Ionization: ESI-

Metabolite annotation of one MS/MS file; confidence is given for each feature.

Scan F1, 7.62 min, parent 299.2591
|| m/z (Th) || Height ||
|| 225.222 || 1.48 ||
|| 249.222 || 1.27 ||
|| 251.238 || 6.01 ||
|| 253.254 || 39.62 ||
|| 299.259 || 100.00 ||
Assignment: Composition C18H35O3-; not identified further. Likely class: Fatty Acyls. (p = 1.00).
Fragment ions: 299.259 = precursor; 253.254 = C17H33O- (CH2O2 lost); 251.238 = C17H31O- (CH4O2 lost)

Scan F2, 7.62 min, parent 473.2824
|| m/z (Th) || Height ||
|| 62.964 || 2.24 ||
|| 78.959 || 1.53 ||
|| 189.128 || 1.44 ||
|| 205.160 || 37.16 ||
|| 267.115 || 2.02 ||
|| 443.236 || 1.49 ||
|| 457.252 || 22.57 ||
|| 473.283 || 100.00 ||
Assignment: C28H42O4P-; most likely C28H43O4P as [M-H]-. No structure assigned. (p = 0.99).
Candidates for C28H43O4P [M-H]-, with the chance of each: bis(2,4-ditert-butylphenyl) hydrogen phosphate, CC(C)(C)c1ccc(OP(=O)(O)Oc2ccc(C(C)(C)C)cc2C(C)(C)C)c(C(C)(C)C)c1, p=0.44; bis(3,5-ditert-butyl-4-hydroxyphenyl)phosphinic acid, CC(C)(C)c1cc(P(=O)(O)c2cc(C(C)(C)C)c(O)c(C(C)(C)C)c2)cc(C(C)(C)C)c1O, p=0.11; bis(3,5-ditert-butylphenyl) hydrogen phosphate, CC(C)(C)c1cc(OP(=O)(O)Oc2cc(C(C)(C)C)cc(C(C)(C)C)c2)cc(C(C)(C)C)c1, p=0.04; not listed, p=0.41
Fragment ions: 473.283 = precursor; 457.252 = C27H38O4P- (CH4 lost); 443.236 = C26H36O4P- (C2H6 lost); 267.115 = C14H20O3P-; 205.160 = C14H21O-; 78.959 = O3P-

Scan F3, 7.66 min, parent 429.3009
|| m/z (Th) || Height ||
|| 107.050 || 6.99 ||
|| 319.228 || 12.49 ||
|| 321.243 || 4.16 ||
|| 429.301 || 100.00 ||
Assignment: Composition C27H41O4-; not identified further. (p = 0.99).
Fragment ions: 429.301 = precursor; 321.243 = C20H33O3-; 319.228 = C20H31O3-; 107.050 = C7H7O-

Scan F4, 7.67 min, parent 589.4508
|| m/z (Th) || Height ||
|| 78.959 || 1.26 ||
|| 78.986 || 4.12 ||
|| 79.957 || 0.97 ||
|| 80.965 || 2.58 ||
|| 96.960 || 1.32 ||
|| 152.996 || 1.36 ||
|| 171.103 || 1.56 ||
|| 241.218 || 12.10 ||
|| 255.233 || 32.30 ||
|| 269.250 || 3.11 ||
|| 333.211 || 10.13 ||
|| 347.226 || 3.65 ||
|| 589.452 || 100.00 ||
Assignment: The ion is best explained as C33H65O6S-.
Fragment ions: 589.452 = precursor; 347.226 = C18H35O4S-; 333.211 = C17H33O4S-; 269.250 = C17H33O2-; 255.233 = C16H31O2-; 241.218 = C15H29O2-; 171.103 = C9H15O3-; 96.960 = HO4S-; 80.965 = HO3S-; 78.986 = CH3O2S-

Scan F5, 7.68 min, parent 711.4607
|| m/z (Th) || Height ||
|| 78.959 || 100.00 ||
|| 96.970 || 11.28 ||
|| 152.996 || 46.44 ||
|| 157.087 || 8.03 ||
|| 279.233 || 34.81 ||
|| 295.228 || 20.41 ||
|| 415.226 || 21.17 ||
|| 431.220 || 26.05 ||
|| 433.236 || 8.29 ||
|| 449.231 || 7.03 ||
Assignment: Composition C39H68O9P-; not identified further. Likely class: Glycerophospholipids. (p = 1.00).
Fragment ions: 449.231 = C21H38O8P-; 433.236 = C21H38O7P-; 431.220 = C21H36O7P-; 415.226 = C21H36O6P-; 295.228 = C18H31O3-; 279.233 = C18H31O2-; 157.087 = C8H13O3-; 152.996 = C3H6O5P-; 96.970 = H2O4P-; 78.959 = O3P-

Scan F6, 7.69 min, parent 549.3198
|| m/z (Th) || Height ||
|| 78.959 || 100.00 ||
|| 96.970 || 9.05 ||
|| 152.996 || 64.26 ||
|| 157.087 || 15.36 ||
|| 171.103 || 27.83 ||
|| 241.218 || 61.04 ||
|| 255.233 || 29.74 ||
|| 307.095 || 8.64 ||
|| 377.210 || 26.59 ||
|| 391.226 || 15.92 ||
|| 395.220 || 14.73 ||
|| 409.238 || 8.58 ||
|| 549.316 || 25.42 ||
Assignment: Composition C27H50O9P-; not identified further. Likely class: Glycerophospholipids. (p = 0.99).
Fragment ions: 549.316 = precursor; 395.220 = C18H36O7P-; 391.226 = C19H36O6P-; 377.210 = C18H34O6P-; 307.095 = C12H20O7P-; 255.233 = C16H31O2-; 241.218 = C15H29O2-; 171.103 = C9H15O3-; 157.087 = C8H13O3-; 152.996 = C3H6O5P-; 96.970 = H2O4P-; 78.959 = O3P-

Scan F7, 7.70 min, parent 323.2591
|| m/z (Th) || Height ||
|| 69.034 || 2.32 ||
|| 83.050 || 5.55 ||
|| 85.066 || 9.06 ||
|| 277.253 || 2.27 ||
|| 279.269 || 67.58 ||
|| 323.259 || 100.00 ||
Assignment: C20H35O3-; most likely C20H36O3 as [M-H]-. No structure assigned. (p = 0.96).
Candidates for C20H36O3 [M-H]-, with the chance of each: 3-hexadecyl-2-hydroxy-2H-furan-5-one, CCCCCCCCCCCCCCCCC1=CC(=O)OC1O, p=0.23; 2-hydroxy-3-(4,8,12-trimethyltridecyl)-2H-furan-5-one, CC(C)CCCC(C)CCCC(C)CCCC1=CC(=O)OC1O, p=0.09; 3-heptadecyloxirene-2-carboxylic acid, CCCCCCCCCCCCCCCCCC1=C(C(=O)O)O1, p=0.05; not listed, p=0.63
Fragment ions: 323.259 = precursor; 279.269 = C19H35O- (CO2 lost); 85.066 = C5H9O-; 83.050 = C5H7O-

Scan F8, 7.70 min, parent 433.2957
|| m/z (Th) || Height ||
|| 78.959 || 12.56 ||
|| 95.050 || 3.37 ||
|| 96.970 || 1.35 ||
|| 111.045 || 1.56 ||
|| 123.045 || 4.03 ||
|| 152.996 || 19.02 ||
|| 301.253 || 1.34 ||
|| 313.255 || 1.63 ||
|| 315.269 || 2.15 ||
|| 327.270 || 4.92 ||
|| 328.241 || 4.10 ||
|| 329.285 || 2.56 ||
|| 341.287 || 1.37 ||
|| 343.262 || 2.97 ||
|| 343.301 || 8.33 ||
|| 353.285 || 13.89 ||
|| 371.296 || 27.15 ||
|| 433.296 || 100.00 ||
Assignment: Composition C26H41O5-; not identified further. Another ion of the same compound would help confirm this. (p = 0.95).
Fragment ions: 433.296 = precursor; 371.296 = C25H39O2- (CH2O3 lost); 353.285 = C25H37O- (CH4O4 lost); 343.301 = C24H39O- (C2H2O4 lost); 329.285 = C23H37O-; 328.241 = C22H32O2-•; 327.270 = C23H35O-; 315.269 = C22H35O-; 313.255 = C22H33O-; 123.045 = C7H7O2-; 111.045 = C6H7O2-; 95.050 = C6H7O-

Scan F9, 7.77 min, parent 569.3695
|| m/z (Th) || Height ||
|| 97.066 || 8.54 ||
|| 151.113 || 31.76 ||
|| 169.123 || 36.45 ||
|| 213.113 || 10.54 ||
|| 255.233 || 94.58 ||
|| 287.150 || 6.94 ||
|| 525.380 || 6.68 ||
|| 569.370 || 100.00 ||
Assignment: Composition C31H53O9-; not identified further. (p = 0.94).
Fragment ions: 569.370 = precursor; 525.380 = C30H53O7- (CO2 lost); 287.150 = C14H23O6-; 255.233 = C16H31O2-; 213.113 = C11H17O4-; 169.123 = C10H17O2-; 151.113 = C10H15O-; 97.066 = C6H9O-

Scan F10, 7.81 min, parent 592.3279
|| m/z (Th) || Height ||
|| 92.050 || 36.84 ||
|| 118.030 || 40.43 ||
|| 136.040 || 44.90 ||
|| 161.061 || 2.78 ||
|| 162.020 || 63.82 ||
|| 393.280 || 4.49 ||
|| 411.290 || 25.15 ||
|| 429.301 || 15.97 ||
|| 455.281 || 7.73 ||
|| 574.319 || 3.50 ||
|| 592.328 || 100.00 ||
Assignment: Best ion formula, uncertain: C35H46NO7-. (p = 0.82).
Fragment ions: 592.328 = precursor; 574.319 = C35H44NO6- (H2O lost); 455.281 = C28H39O5-; 429.301 = C27H41O4-; 411.290 = C27H39O3-; 393.280 = C27H37O2-; 161.061 = C10H9O2-; 136.040 = C7H6NO2-; 118.030 = C7H4NO-; 92.050 = C6H6N-

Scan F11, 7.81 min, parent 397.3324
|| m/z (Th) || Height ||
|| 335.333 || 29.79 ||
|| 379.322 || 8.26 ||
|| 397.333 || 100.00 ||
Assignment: Composition C24H45O4-; not identified further. Likely class: Fatty Acyls. (p = 1.00).
Fragment ions: 397.333 = precursor; 379.322 = C24H43O3- (H2O lost); 335.333 = C23H43O- (CH2O3 lost)

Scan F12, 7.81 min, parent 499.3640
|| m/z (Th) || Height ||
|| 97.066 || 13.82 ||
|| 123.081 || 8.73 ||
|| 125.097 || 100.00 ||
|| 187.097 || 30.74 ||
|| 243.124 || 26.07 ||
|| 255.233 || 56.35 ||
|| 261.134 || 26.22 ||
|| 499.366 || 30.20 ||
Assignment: Composition C28H51O7-; not identified further. Likely class: Glycerolipids. (p = 1.00).
Fragment ions: 499.366 = precursor; 261.134 = C12H21O6-; 255.233 = C16H31O2-; 243.124 = C12H19O5-; 187.097 = C9H15O4-; 125.097 = C8H13O-; 123.081 = C8H11O-; 97.066 = C6H9O-
